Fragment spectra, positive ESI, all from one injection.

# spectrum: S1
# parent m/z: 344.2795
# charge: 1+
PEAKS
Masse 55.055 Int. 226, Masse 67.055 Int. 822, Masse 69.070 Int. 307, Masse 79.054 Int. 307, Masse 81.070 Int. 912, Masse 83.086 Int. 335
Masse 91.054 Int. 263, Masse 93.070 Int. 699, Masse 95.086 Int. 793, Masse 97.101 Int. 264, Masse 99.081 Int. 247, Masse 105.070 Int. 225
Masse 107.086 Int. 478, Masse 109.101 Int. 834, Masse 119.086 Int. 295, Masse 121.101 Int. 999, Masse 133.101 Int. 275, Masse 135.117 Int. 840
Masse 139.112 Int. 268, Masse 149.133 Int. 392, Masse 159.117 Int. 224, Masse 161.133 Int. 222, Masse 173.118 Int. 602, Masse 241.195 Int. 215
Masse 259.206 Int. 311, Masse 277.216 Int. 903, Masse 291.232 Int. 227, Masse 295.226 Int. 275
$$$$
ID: Ion formula C19H38NO4+; adduct and structure open. Confidence 1.00. Retention 320 s.
Assigned peaks: m/z 295.226 C18H31O3+ (loss of CH7NO); m/z 291.232 C19H31O2+ (loss of 2 H2O + NH3); m/z 277.216 C18H29O2+ (loss of CH9NO2); m/z 259.206 C18H27O+ (loss of CH11NO3); m/z 241.195 C18H25+; m/z 173.118 C9H17O3+; m/z 161.133 C12H17+; m/z 159.117 C12H15+; m/z 149.133 C11H17+; m/z 139.112 C9H15O+; m/z 135.117 C10H15+; m/z 133.101 C10H13+; m/z 121.101 C9H13+; m/z 119.086 C9H11+; m/z 109.101 C8H13+; m/z 107.086 C8H11+; m/z 105.070 C8H9+; m/z 99.081 C6H11O+; m/z 97.101 C7H13+; m/z 95.086 C7H11+; m/z 93.070 C7H9+; m/z 91.054 C7H7+; m/z 83.086 C6H11+; m/z 81.070 C6H9+; m/z 79.054 C6H7+; m/z 69.070 C5H9+; m/z 67.055 C5H7+; m/z 55.055 C4H7+

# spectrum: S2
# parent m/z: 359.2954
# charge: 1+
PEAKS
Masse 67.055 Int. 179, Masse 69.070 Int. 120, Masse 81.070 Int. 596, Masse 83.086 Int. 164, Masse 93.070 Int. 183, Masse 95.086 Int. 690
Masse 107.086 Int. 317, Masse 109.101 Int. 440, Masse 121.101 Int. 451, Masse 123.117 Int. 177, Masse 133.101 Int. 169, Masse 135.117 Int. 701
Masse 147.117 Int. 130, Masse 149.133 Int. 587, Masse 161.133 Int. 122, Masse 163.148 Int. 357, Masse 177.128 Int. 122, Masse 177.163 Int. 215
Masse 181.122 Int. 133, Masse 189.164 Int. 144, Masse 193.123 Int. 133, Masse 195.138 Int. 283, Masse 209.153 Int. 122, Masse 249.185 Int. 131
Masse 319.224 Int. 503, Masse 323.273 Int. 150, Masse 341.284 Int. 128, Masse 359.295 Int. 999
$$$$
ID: Lithocholic acid, C24H40O3, [M+H-H2O]+, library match (level 2). SMILES CC(CCC(=O)O)C1CCC2C3CCC4CC(O)CCC4(C)C3CCC12C. Compound class: Steroids and steroid derivatives. Retention 322 s.
Assigned peaks: m/z 359.295 precursor; m/z 341.284 C24H37O+ (loss of H2O); m/z 323.273 C24H35+ (loss of 2 H2O); m/z 249.185 C16H25O2+; m/z 209.153 C13H21O2+; m/z 195.138 C12H19O2+; m/z 189.164 C14H21+; m/z 181.122 C11H17O2+; m/z 177.163 C13H21+; m/z 177.128 C12H17O+; m/z 163.148 C12H19+; m/z 161.133 C12H17+; m/z 149.133 C11H17+; m/z 147.117 C11H15+; m/z 135.117 C10H15+; m/z 133.101 C10H13+; m/z 123.117 C9H15+; m/z 121.101 C9H13+; m/z 109.101 C8H13+; m/z 107.086 C8H11+; m/z 95.086 C7H11+; m/z 93.070 C7H9+; m/z 83.086 C6H11+; m/z 81.070 C6H9+; m/z 69.070 C5H9+; m/z 67.055 C5H7+

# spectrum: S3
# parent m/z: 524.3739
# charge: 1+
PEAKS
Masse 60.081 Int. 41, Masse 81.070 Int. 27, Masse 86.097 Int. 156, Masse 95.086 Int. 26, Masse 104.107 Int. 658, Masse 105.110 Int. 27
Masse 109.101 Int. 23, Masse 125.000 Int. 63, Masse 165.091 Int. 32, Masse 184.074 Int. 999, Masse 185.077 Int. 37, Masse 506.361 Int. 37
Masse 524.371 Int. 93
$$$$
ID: lysophosphatidylcholine; LPC 18:0; C26H54NO7P; [M+H]+. Retention 323 s.
Assigned peaks: m/z 524.371 precursor; m/z 184.074 C5H15NO4P+; m/z 125.000 C2H6O4P+; m/z 104.107 C5H14NO+; m/z 86.097 C5H12N+; m/z 60.081 C3H10N+

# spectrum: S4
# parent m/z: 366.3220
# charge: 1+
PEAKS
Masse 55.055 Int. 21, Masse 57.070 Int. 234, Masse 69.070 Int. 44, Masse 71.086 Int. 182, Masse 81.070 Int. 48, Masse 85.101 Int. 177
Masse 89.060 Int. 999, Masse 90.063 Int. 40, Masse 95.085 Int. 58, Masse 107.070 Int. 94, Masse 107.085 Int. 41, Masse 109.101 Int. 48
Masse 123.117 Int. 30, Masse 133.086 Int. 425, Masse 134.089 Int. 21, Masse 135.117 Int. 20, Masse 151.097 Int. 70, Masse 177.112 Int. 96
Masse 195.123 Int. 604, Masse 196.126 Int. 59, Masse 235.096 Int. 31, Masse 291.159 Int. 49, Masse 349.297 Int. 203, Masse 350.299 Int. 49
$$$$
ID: Ion C19H44NO5+, likely [M+NH4]+ of C19H40O5; structure open. Class: Organooxygen compounds. Confidence 0.98. Retention 323 s.
Assigned peaks: m/z 349.297 C19H41O5+ (loss of NH3); m/z 195.123 C8H19O5+; m/z 151.097 C6H15O4+; m/z 109.101 C8H13+; m/z 107.085 C8H11+; m/z 107.070 C4H11O3+; m/z 95.085 C7H11+; m/z 85.101 C6H13+; m/z 81.070 C6H9+; m/z 71.086 C5H11+; m/z 69.070 C5H9+; m/z 57.070 C4H9+
Possible structures for C19H40O5 [M+NH4]+ (probability): 2-[2-[2-(2-undecoxyethoxy)ethoxy]ethoxy]ethanol, CCCCCCCCCCCOCCOCCOCCOCCO: 0.50; 2-[2-[2-[2-(9-methyldecoxy)ethoxy]ethoxy]ethoxy]ethanol, CC(C)CCCCCCCCOCCOCCOCCOCCO: 0.04; none of these: 0.46

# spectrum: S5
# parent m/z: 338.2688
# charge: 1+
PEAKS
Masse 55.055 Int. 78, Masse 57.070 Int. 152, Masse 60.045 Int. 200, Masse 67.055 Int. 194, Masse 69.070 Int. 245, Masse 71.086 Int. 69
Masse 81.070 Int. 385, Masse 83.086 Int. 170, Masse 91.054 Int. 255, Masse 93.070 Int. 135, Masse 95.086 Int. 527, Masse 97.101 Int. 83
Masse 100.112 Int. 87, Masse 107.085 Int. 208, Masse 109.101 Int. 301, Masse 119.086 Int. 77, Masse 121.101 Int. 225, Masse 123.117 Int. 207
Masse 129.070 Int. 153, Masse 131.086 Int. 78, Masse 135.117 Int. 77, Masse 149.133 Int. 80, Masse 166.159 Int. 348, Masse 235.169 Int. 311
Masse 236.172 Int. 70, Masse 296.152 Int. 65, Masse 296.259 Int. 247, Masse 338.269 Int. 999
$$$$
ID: Ion formula C20H36NO3+; adduct and structure open. Confidence 1.00. Retention 324 s.
Assigned peaks: m/z 338.269 precursor; m/z 296.259 C18H34NO2+ (loss of C2H2O); m/z 235.169 C15H23O2+; m/z 166.159 C11H20N+; m/z 149.133 C11H17+; m/z 135.117 C10H15+; m/z 131.086 C10H11+; m/z 129.070 C10H9+; m/z 123.117 C9H15+; m/z 121.101 C9H13+; m/z 119.086 C9H11+; m/z 109.101 C8H13+; m/z 107.085 C8H11+; m/z 100.112 C6H14N+; m/z 97.101 C7H13+; m/z 95.086 C7H11+; m/z 93.070 C7H9+; m/z 91.054 C7H7+; m/z 83.086 C6H11+; m/z 81.070 C6H9+; m/z 71.086 C5H11+; m/z 69.070 C5H9+; m/z 67.055 C5H7+; m/z 60.045 C2H6NO+; m/z 57.070 C4H9+; m/z 55.055 C4H7+

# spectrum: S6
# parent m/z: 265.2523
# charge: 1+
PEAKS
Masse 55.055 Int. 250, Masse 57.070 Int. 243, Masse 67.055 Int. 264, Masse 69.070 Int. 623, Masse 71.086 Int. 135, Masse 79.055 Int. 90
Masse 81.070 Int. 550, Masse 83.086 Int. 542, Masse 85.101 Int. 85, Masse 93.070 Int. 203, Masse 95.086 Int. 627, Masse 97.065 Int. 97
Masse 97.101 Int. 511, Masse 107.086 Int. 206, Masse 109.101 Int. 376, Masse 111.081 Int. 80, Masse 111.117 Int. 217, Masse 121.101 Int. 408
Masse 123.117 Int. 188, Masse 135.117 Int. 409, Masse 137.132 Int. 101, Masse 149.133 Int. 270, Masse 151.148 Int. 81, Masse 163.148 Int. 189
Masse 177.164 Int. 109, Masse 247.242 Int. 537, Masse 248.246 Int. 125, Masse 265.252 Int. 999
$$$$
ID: Ion formula C18H33O+; adduct and structure open. Class: Fatty Acyls. Confidence 1.00. Retention 325 s.
Assigned peaks: m/z 265.252 precursor; m/z 247.242 C18H31+ (loss of H2O); m/z 177.164 C13H21+ (loss of C5H12O); m/z 163.148 C12H19+; m/z 151.148 C11H19+; m/z 149.133 C11H17+; m/z 137.132 C10H17+; m/z 135.117 C10H15+; m/z 123.117 C9H15+; m/z 121.101 C9H13+; m/z 111.117 C8H15+; m/z 111.081 C7H11O+; m/z 109.101 C8H13+; m/z 107.086 C8H11+; m/z 97.101 C7H13+; m/z 97.065 C6H9O+; m/z 95.086 C7H11+; m/z 93.070 C7H9+; m/z 85.101 C6H13+; m/z 83.086 C6H11+; m/z 81.070 C6H9+; m/z 79.055 C6H7+; m/z 71.086 C5H11+; m/z 69.070 C5H9+; m/z 67.055 C5H7+; m/z 57.070 C4H9+; m/z 55.055 C4H7+

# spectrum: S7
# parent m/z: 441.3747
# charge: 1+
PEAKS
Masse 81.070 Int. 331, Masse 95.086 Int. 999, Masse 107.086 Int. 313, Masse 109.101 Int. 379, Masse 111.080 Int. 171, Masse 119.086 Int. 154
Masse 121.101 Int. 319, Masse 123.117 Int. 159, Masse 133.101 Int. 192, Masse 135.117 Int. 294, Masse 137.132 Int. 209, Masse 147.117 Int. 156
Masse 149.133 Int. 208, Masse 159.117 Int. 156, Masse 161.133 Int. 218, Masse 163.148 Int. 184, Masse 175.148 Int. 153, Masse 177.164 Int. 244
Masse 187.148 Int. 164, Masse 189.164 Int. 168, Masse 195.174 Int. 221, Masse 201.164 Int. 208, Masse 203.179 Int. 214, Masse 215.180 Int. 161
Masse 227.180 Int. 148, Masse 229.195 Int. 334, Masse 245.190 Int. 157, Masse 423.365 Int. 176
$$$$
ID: Ion formula C30H49O2+; adduct and structure open. Confidence 1.00. Retention 326 s.
Assigned peaks: m/z 423.365 C30H47O+ (loss of H2O); m/z 245.190 C17H25O+; m/z 229.195 C17H25+; m/z 227.180 C17H23+; m/z 215.180 C16H23+; m/z 203.179 C15H23+; m/z 201.164 C15H21+; m/z 195.174 C13H23O+; m/z 189.164 C14H21+; m/z 187.148 C14H19+; m/z 177.164 C13H21+; m/z 175.148 C13H19+; m/z 163.148 C12H19+; m/z 161.133 C12H17+; m/z 159.117 C12H15+; m/z 149.133 C11H17+; m/z 147.117 C11H15+; m/z 137.132 C10H17+; m/z 135.117 C10H15+; m/z 133.101 C10H13+; m/z 123.117 C9H15+; m/z 121.101 C9H13+; m/z 119.086 C9H11+; m/z 111.080 C7H11O+; m/z 109.101 C8H13+; m/z 107.086 C8H11+; m/z 95.086 C7H11+; m/z 81.070 C6H9+

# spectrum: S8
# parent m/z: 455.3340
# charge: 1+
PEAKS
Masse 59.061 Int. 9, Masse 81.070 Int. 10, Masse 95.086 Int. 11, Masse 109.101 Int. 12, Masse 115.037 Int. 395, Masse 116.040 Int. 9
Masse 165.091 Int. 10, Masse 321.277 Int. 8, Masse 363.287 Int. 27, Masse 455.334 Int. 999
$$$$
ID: Ion C24H48NaO6+, likely [M+Na]+ of C24H48O6; structure open. Confidence 0.98. Retention 328 s.
Assigned peaks: m/z 455.334 precursor; m/z 363.287 C21H40NaO3+ (loss of C3H8O3); m/z 115.037 C3H8NaO3+

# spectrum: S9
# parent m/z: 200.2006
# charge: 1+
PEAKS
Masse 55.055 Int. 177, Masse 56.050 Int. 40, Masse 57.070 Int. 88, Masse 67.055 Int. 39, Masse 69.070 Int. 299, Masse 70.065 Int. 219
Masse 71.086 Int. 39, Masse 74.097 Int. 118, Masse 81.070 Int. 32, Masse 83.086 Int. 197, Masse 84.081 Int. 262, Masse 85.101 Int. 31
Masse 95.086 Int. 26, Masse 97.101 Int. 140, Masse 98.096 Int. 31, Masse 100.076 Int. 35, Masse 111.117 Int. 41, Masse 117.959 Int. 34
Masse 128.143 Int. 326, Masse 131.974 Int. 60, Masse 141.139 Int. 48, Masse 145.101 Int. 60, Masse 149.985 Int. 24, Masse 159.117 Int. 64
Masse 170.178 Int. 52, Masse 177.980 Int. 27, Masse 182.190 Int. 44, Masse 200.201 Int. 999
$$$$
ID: Ion C12H26NO+, likely [M+H]+ of C12H25NO; structure open. Confidence 0.95. Retention 328 s.
Assigned peaks: m/z 200.201 precursor; m/z 182.190 C12H24N+ (loss of H2O); m/z 128.143 C8H18N+ (loss of C4H8O); m/z 111.117 C8H15+ (loss of C4H11NO); m/z 100.076 C5H10NO+; m/z 98.096 C6H12N+; m/z 97.101 C7H13+; m/z 95.086 C7H11+; m/z 85.101 C6H13+; m/z 84.081 C5H10N+; m/z 83.086 C6H11+; m/z 81.070 C6H9+; m/z 74.097 C4H12N+; m/z 71.086 C5H11+; m/z 70.065 C4H8N+; m/z 69.070 C5H9+; m/z 67.055 C5H7+; m/z 57.070 C4H9+; m/z 56.050 C3H6N+; m/z 55.055 C4H7+

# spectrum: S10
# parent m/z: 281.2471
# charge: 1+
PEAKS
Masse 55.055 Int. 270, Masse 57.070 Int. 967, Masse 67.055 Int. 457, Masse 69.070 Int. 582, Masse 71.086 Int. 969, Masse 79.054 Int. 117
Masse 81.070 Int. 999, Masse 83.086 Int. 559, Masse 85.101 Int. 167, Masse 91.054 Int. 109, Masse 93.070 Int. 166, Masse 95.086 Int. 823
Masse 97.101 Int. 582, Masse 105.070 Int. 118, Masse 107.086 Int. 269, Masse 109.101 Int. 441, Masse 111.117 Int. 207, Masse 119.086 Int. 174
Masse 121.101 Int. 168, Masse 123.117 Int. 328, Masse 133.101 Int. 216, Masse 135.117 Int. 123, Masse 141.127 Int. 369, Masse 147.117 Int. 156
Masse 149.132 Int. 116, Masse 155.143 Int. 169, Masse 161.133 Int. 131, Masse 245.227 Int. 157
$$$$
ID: Ion formula C18H33O2+; adduct and structure open. Class: Fatty Acyls. Confidence 1.00. Retention 329 s.
Assigned peaks: m/z 245.227 C18H29+ (loss of 2 H2O); m/z 155.143 C10H19O+; m/z 149.132 C11H17+; m/z 147.117 C11H15+; m/z 141.127 C9H17O+; m/z 135.117 C10H15+; m/z 133.101 C10H13+; m/z 123.117 C9H15+; m/z 121.101 C9H13+; m/z 119.086 C9H11+; m/z 111.117 C8H15+; m/z 109.101 C8H13+; m/z 107.086 C8H11+; m/z 105.070 C8H9+; m/z 97.101 C7H13+; m/z 95.086 C7H11+; m/z 93.070 C7H9+; m/z 91.054 C7H7+; m/z 85.101 C6H13+; m/z 83.086 C6H11+; m/z 81.070 C6H9+; m/z 79.054 C6H7+; m/z 71.086 C5H11+; m/z 69.070 C5H9+; m/z 67.055 C5H7+; m/z 57.070 C4H9+; m/z 55.055 C4H7+

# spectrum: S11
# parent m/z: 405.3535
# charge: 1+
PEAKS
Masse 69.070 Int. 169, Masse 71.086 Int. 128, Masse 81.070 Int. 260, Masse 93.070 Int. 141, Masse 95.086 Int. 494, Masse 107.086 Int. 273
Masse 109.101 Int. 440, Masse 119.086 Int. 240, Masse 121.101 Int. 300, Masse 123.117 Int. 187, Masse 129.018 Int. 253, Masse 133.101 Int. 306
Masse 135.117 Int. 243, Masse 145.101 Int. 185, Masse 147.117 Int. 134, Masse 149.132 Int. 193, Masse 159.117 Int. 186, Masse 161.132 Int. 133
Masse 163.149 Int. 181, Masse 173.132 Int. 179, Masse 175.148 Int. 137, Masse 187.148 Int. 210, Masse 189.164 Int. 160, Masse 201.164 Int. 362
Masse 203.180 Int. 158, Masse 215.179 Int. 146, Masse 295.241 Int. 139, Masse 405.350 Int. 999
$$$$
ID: Ion formula C30H45+; adduct and structure open. Confidence 0.98. Retention 329 s.
Assigned peaks: m/z 405.350 precursor; m/z 295.241 C22H31+; m/z 215.179 C16H23+; m/z 203.180 C15H23+; m/z 201.164 C15H21+; m/z 189.164 C14H21+; m/z 187.148 C14H19+; m/z 175.148 C13H19+; m/z 173.132 C13H17+; m/z 163.149 C12H19+; m/z 161.132 C12H17+; m/z 159.117 C12H15+; m/z 149.132 C11H17+; m/z 147.117 C11H15+; m/z 145.101 C11H13+; m/z 135.117 C10H15+; m/z 133.101 C10H13+; m/z 123.117 C9H15+; m/z 121.101 C9H13+; m/z 119.086 C9H11+; m/z 109.101 C8H13+; m/z 107.086 C8H11+; m/z 95.086 C7H11+; m/z 93.070 C7H9+; m/z 81.070 C6H9+; m/z 71.086 C5H11+; m/z 69.070 C5H9+
Possible structures for C30H48O2 [M+H-2H2O]+ (probability): Ganodermadiol, CC(=CCCC(C)C1CCC2(C)C3=CCC4C(C)(CCC(O)C4(C)C)C3=CCC12C)CO: 0.11; none of these: 0.89

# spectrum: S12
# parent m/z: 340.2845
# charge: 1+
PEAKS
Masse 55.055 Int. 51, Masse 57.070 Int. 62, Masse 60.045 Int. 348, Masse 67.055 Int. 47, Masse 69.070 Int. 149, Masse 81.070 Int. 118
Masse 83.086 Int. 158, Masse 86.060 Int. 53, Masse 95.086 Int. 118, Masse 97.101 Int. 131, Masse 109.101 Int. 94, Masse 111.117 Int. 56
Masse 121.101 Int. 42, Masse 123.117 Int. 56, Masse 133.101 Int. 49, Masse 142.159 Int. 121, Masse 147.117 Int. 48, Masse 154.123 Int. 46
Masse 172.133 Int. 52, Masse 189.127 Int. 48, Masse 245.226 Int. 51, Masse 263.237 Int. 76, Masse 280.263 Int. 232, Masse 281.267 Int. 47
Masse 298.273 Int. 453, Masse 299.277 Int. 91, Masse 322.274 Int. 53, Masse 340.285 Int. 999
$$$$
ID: Ion formula C20H38NO3+; adduct and structure open. Confidence 1.00. Retention 330 s.
Assigned peaks: m/z 340.285 precursor; m/z 322.274 C20H36NO2+ (loss of H2O); m/z 298.273 C18H36NO2+ (loss of C2H2O); m/z 280.263 C18H34NO+ (loss of C2H4O2); m/z 263.237 C18H31O+ (loss of C2H7NO2); m/z 245.226 C18H29+ (loss of C2H9NO3); m/z 172.133 C9H18NO2+; m/z 154.123 C9H16NO+; m/z 147.117 C11H15+; m/z 142.159 C9H20N+; m/z 133.101 C10H13+; m/z 123.117 C9H15+; m/z 121.101 C9H13+; m/z 111.117 C8H15+; m/z 109.101 C8H13+; m/z 97.101 C7H13+; m/z 95.086 C7H11+; m/z 86.060 C4H8NO+; m/z 83.086 C6H11+; m/z 81.070 C6H9+; m/z 69.070 C5H9+; m/z 67.055 C5H7+; m/z 60.045 C2H6NO+; m/z 57.070 C4H9+; m/z 55.055 C4H7+

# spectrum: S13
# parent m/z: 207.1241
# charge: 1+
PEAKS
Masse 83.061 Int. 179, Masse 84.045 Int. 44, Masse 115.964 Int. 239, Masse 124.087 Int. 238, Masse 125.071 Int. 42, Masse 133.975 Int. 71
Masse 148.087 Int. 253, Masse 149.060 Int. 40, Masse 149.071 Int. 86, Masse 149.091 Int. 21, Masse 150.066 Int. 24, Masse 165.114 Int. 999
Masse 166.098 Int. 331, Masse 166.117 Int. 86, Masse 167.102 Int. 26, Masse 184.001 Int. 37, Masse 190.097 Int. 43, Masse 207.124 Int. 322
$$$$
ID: Ion formula C10H15N4O+; adduct and structure open. Confidence 0.95. Retention 331 s.
Assigned peaks: m/z 207.124 precursor; m/z 190.097 C10H12N3O+ (loss of NH3); m/z 166.098 C8H12N3O+ (loss of C2H3N); m/z 165.114 C8H13N4+ (loss of C2H2O); m/z 149.071 C8H9N2O+ (loss of C2H6N2); m/z 148.087 C8H10N3+ (loss of C2H5NO); m/z 125.071 C6H9N2O+ (loss of C4H6N2); m/z 124.087 C6H10N3+ (loss of C4H5NO); m/z 84.045 C4H6NO+; m/z 83.061 C4H7N2+

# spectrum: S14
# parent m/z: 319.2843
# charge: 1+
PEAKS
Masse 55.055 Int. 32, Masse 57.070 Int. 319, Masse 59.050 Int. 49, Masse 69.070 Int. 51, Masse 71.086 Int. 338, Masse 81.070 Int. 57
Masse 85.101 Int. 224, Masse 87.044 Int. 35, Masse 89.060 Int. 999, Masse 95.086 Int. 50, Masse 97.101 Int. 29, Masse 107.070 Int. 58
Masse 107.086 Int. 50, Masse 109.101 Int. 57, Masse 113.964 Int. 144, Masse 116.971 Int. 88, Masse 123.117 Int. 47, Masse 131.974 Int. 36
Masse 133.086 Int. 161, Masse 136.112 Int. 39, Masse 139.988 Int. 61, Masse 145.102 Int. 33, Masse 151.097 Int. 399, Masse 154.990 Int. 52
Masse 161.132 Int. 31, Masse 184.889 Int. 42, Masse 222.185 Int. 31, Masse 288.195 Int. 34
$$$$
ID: [M+H]+ of C18H38O4. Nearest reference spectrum Triethylene Glycol Monododecyl Ether, CCCCCCCCCCCCOCCOCCOCCO; the fit is partial, so an isomer is as likely. Chain, branch and double-bond positions are not determined. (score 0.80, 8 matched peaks). Retention 331 s.
Assigned peaks: m/z 151.097 C6H15O4+; m/z 107.070 C4H11O3+; m/z 97.101 C7H13+; m/z 85.101 C6H13+; m/z 71.086 C5H11+; m/z 57.070 C4H9+

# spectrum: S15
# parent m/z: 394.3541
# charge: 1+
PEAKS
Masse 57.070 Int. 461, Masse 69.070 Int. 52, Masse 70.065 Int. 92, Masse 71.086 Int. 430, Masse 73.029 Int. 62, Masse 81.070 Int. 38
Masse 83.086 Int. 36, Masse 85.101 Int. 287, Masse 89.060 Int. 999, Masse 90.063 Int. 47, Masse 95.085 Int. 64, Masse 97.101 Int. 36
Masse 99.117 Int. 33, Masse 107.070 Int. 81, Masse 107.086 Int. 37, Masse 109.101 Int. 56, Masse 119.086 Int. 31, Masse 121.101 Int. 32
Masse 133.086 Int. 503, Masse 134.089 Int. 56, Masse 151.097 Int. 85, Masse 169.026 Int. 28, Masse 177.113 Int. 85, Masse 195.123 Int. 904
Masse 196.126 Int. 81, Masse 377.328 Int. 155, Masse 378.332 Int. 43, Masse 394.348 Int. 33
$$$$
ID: Ion C21H48NO5+, likely [M+NH4]+ of C21H44O5; structure open. Class: Organooxygen compounds. Confidence 0.98. Retention 332 s.
Assigned peaks: m/z 394.348 precursor; m/z 377.328 C21H45O5+ (loss of NH3); m/z 195.123 C8H19O5+; m/z 151.097 C6H15O4+; m/z 109.101 C8H13+; m/z 107.070 C4H11O3+; m/z 95.085 C7H11+; m/z 85.101 C6H13+; m/z 73.029 C3H5O2+; m/z 71.086 C5H11+; m/z 69.070 C5H9+; m/z 57.070 C4H9+
Possible structures for C21H44O5 [M+NH4]+ (probability): 2-[2-[2-(2-tridecoxyethoxy)ethoxy]ethoxy]ethanol, CCCCCCCCCCCCCOCCOCCOCCOCCO: 0.30; 2-[2-[2-[2-(11-methyldodecoxy)ethoxy]ethoxy]ethoxy]ethanol, CC(C)CCCCCCCCCCOCCOCCOCCOCCO: 0.05; none of these: 0.65

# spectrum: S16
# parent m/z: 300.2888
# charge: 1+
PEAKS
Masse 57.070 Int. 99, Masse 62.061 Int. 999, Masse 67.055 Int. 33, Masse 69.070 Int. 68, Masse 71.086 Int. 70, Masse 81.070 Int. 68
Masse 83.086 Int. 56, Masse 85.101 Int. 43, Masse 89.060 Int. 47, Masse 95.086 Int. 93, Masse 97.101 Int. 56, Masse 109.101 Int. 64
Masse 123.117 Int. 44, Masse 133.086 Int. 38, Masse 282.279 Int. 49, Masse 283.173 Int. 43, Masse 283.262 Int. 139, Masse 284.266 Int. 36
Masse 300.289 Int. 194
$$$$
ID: Palmitoylethanolamide, C18H37NO2, [M+H]+, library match (level 2). SMILES CCCCCCCCCCCCCCCC(=O)NCCO The spectrum does not place double bonds or branches. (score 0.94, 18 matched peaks). Retention 332 s.
Assigned peaks: m/z 300.289 precursor; m/z 283.262 C18H35O2+ (loss of NH3); m/z 282.279 C18H36NO+ (loss of H2O); m/z 123.117 C9H15+; m/z 109.101 C8H13+; m/z 97.101 C7H13+; m/z 95.086 C7H11+; m/z 85.101 C6H13+; m/z 83.086 C6H11+; m/z 81.070 C6H9+; m/z 71.086 C5H11+; m/z 69.070 C5H9+; m/z 62.061 C2H8NO+; m/z 57.070 C4H9+

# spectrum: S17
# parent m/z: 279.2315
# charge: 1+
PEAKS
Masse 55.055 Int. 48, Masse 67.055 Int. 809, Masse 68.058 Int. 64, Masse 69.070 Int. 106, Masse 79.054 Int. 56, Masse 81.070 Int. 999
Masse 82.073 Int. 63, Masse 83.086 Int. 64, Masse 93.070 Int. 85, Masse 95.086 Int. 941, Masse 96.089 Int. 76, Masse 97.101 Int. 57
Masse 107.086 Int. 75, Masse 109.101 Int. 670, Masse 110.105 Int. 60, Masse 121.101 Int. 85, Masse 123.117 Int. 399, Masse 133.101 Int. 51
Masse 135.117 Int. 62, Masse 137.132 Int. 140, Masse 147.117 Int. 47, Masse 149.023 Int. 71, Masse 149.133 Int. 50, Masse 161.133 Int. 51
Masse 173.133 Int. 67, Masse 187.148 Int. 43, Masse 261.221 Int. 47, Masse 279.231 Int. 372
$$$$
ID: Ion formula C18H31O2+; adduct and structure open. Class: Fatty Acyls. Confidence 1.00. Retention 333 s.
Assigned peaks: m/z 279.231 precursor; m/z 261.221 C18H29O+ (loss of H2O); m/z 161.133 C12H17+; m/z 149.133 C11H17+; m/z 147.117 C11H15+; m/z 137.132 C10H17+; m/z 135.117 C10H15+; m/z 133.101 C10H13+; m/z 123.117 C9H15+; m/z 121.101 C9H13+; m/z 109.101 C8H13+; m/z 107.086 C8H11+; m/z 97.101 C7H13+; m/z 95.086 C7H11+; m/z 93.070 C7H9+; m/z 83.086 C6H11+; m/z 81.070 C6H9+; m/z 79.054 C6H7+; m/z 69.070 C5H9+; m/z 67.055 C5H7+; m/z 55.055 C4H7+

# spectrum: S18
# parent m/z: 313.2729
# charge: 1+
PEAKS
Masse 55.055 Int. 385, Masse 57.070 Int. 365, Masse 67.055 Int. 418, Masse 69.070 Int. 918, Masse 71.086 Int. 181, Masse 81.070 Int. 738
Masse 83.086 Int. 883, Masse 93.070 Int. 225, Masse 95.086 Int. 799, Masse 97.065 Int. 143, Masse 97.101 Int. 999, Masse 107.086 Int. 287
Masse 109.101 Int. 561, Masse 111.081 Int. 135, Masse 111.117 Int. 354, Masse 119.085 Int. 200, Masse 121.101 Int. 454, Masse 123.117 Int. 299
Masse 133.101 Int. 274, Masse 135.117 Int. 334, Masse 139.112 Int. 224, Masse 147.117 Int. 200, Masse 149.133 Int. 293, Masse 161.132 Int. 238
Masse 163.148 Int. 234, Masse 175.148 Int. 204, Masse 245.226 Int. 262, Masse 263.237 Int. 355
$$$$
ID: Ion formula C19H37O3+; adduct and structure open. Confidence 1.00. Retention 334 s.
Assigned peaks: m/z 263.237 C18H31O+ (loss of CH6O2); m/z 245.226 C18H29+ (loss of CH8O3); m/z 163.148 C12H19+; m/z 161.132 C12H17+; m/z 149.133 C11H17+; m/z 147.117 C11H15+; m/z 139.112 C9H15O+; m/z 135.117 C10H15+; m/z 133.101 C10H13+; m/z 123.117 C9H15+; m/z 121.101 C9H13+; m/z 119.085 C9H11+; m/z 111.117 C8H15+; m/z 111.081 C7H11O+; m/z 109.101 C8H13+; m/z 107.086 C8H11+; m/z 97.101 C7H13+; m/z 97.065 C6H9O+; m/z 95.086 C7H11+; m/z 93.070 C7H9+; m/z 83.086 C6H11+; m/z 81.070 C6H9+; m/z 71.086 C5H11+; m/z 69.070 C5H9+; m/z 67.055 C5H7+; m/z 57.070 C4H9+; m/z 55.055 C4H7+

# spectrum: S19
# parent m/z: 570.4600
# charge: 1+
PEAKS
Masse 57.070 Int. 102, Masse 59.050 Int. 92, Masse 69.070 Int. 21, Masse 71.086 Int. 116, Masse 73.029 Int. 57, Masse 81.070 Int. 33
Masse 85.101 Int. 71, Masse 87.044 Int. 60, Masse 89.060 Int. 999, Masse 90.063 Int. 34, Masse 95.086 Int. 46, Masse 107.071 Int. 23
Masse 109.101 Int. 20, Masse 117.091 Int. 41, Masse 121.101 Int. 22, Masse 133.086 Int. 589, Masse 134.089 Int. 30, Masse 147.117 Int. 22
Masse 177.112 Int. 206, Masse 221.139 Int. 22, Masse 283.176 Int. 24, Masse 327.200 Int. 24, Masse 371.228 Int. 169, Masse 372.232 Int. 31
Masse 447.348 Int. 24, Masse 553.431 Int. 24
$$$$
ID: Ion C29H64NO9+, likely [M+NH4]+ of C29H60O9; structure open. Confidence 0.94. Retention 334 s.
Assigned peaks: m/z 371.228 C16H35O9+; m/z 177.112 C8H17O4+; m/z 133.086 C6H13O3+; m/z 117.091 C6H13O2+; m/z 95.086 C7H11+; m/z 89.060 C4H9O2+; m/z 87.044 C4H7O2+; m/z 85.101 C6H13+; m/z 73.029 C3H5O2+; m/z 71.086 C5H11+; m/z 59.050 C3H7O+; m/z 57.070 C4H9+
Possible structures for C29H60O9 [M+NH4]+ (probability): CCCCCCCCCCCC(C)OCCOCCOCCOCCOCCOCCOCCOCCO: 0.26; CCCCCCCCCCCCCOCCOCCOCCOCCOCCOCCOCCOCCO: 0.14; CCCCCCCCCCC(CC)OCCOCCOCCOCCOCCOCCOCCOCCO (in silico): 0.04; CCCCCCC(CCCCCC)OCCOCCOCCOCCOCCOCCOCCOCCO (in silico): 0.03; none of these: 0.53

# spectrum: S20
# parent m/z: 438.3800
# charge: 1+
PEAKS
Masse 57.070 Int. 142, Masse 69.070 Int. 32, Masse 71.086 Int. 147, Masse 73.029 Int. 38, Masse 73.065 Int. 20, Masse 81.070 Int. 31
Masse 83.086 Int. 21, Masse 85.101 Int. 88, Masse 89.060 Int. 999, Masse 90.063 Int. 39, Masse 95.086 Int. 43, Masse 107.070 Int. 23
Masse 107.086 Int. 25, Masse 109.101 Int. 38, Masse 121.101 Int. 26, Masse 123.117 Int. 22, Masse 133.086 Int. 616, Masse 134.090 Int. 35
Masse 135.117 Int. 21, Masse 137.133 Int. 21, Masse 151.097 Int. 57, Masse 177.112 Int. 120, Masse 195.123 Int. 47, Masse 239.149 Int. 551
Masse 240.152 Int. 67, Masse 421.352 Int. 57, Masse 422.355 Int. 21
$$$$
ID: Ion C23H52NO6+, likely [M+NH4]+ of C23H48O6; structure open. Class: Organooxygen compounds. Confidence 0.97. Retention 335 s.
Assigned peaks: m/z 421.352 C23H49O6+ (loss of NH3); m/z 239.149 C10H23O6+; m/z 195.123 C8H19O5+; m/z 151.097 C6H15O4+; m/z 95.086 C7H11+; m/z 85.101 C6H13+; m/z 71.086 C5H11+; m/z 57.070 C4H9+
Possible structures for C23H48O6 [M+NH4]+ (probability): 2-[2-[2-[2-(2-tridecoxyethoxy)ethoxy]ethoxy]ethoxy]ethanol, CCCCCCCCCCCCCOCCOCCOCCOCCOCCO: 0.30; none of these: 0.70

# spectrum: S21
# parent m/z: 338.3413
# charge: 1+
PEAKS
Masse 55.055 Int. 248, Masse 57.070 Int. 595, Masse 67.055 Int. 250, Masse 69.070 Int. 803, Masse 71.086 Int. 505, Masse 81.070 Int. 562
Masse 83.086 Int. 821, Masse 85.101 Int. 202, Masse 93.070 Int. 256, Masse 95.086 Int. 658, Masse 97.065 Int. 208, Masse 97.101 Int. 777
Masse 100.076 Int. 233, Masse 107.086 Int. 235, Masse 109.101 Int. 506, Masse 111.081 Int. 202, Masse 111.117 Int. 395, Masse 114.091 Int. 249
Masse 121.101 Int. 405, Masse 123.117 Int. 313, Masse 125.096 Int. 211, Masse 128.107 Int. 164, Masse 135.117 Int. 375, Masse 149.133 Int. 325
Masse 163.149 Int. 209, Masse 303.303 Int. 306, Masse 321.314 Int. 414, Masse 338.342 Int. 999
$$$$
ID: Ion formula C22H44NO+; adduct and structure open. Confidence 1.00. Retention 337 s.
Assigned peaks: m/z 338.342 precursor; m/z 321.314 C22H41O+ (loss of NH3); m/z 303.303 C22H39+ (loss of H2O + NH3); m/z 163.149 C12H19+; m/z 149.133 C11H17+; m/z 135.117 C10H15+; m/z 128.107 C7H14NO+; m/z 125.096 C8H13O+; m/z 123.117 C9H15+; m/z 121.101 C9H13+; m/z 114.091 C6H12NO+; m/z 111.117 C8H15+; m/z 111.081 C7H11O+; m/z 109.101 C8H13+; m/z 107.086 C8H11+; m/z 100.076 C5H10NO+; m/z 97.101 C7H13+; m/z 97.065 C6H9O+; m/z 95.086 C7H11+; m/z 93.070 C7H9+; m/z 85.101 C6H13+; m/z 83.086 C6H11+; m/z 81.070 C6H9+; m/z 71.086 C5H11+; m/z 69.070 C5H9+; m/z 67.055 C5H7+; m/z 57.070 C4H9+; m/z 55.055 C4H7+

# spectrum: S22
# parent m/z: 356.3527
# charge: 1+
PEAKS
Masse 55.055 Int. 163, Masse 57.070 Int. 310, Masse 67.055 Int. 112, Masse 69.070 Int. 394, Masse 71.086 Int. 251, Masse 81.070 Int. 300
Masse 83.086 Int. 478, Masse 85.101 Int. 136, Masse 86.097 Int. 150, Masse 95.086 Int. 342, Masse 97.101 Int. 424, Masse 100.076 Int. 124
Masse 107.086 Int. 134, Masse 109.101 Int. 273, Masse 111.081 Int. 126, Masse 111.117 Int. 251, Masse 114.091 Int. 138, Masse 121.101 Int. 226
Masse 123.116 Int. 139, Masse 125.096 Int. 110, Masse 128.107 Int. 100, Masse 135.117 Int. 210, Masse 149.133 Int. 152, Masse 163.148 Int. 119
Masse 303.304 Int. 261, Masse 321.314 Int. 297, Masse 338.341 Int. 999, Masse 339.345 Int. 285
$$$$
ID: Ion C22H46NO2+, likely [M+H]+ of C22H45NO2; structure open. Class: Fatty Acyls. Confidence 0.92. Retention 337 s.
Assigned peaks: m/z 338.341 C22H44NO+ (loss of H2O); m/z 321.314 C22H41O+ (loss of H2O + NH3); m/z 303.304 C22H39+ (loss of 2 H2O + NH3); m/z 163.148 C12H19+; m/z 149.133 C11H17+; m/z 135.117 C10H15+; m/z 128.107 C7H14NO+; m/z 125.096 C8H13O+; m/z 123.116 C9H15+; m/z 121.101 C9H13+; m/z 114.091 C6H12NO+; m/z 111.117 C8H15+; m/z 111.081 C7H11O+; m/z 109.101 C8H13+; m/z 107.086 C8H11+; m/z 100.076 C5H10NO+; m/z 97.101 C7H13+; m/z 95.086 C7H11+; m/z 86.097 C5H12N+; m/z 85.101 C6H13+; m/z 83.086 C6H11+; m/z 81.070 C6H9+; m/z 71.086 C5H11+; m/z 69.070 C5H9+; m/z 67.055 C5H7+; m/z 57.070 C4H9+; m/z 55.055 C4H7+

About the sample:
Source: Mus musculus
Acquired on: Q Exactive
Preparation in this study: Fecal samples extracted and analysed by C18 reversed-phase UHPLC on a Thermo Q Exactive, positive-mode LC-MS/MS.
Strain: C57BL/6N
Method: C18 RP UHPLC, Q Exactive, positive mode
Treatment: control (no sleep disruption)
Time: day 4 of sleep disruption
Medium: regular chow diet
Material: feces
Latitude and longitude as deposited: 42.06 N, 87.67 W
Data set: ONR MouseStudy
Keywords: Sleep Disruption
Accession: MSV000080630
